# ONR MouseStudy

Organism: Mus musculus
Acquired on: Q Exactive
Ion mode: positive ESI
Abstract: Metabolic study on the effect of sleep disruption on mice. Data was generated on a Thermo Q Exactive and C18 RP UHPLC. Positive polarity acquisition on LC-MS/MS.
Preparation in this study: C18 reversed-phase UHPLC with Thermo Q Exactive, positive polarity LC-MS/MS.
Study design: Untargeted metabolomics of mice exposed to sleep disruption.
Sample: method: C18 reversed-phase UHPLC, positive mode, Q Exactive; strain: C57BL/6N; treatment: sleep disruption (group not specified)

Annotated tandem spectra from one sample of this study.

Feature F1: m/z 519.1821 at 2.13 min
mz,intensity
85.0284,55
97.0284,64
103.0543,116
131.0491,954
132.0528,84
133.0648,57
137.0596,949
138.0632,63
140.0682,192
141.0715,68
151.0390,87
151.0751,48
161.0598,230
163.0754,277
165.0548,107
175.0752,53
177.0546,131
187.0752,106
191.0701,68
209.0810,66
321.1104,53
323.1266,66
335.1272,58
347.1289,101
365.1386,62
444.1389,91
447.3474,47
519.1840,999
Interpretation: Ion formula C26H31O11+; adduct and structure open. (p = 0.98)

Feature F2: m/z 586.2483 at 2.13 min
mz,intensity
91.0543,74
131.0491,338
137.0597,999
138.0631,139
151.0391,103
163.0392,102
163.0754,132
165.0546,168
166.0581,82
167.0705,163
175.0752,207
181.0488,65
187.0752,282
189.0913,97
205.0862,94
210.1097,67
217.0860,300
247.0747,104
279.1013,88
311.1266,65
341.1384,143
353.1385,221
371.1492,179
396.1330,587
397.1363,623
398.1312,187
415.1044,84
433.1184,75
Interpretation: Ion formula C27H40NO13+; adduct and structure open. (p = 0.99)

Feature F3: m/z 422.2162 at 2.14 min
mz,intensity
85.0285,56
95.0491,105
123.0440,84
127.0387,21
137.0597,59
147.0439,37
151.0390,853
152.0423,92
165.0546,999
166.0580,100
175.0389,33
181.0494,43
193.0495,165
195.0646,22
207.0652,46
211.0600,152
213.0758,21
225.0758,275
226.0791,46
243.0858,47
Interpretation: C22H32NO7+; most likely C22H28O7 as [M+NH4]+. No structure assigned. (p = 0.96)

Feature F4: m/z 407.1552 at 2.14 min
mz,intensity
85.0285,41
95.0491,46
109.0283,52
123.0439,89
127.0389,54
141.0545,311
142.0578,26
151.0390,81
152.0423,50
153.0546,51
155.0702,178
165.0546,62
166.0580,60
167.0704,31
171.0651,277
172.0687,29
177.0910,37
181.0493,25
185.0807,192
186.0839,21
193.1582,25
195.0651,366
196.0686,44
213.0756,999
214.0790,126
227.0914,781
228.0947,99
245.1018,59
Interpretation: C17H27O11+; most likely C17H26O11 as [M+H]+. No structure assigned. (p = 0.98)

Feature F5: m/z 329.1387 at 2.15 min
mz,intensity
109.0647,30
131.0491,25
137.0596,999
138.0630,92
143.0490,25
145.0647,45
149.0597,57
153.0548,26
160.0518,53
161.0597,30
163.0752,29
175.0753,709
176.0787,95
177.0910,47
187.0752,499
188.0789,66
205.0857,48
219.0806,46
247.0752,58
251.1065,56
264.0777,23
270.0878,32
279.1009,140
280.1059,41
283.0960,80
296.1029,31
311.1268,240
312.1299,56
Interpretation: Ion formula C19H21O5+; adduct and structure open. (p = 1.00)
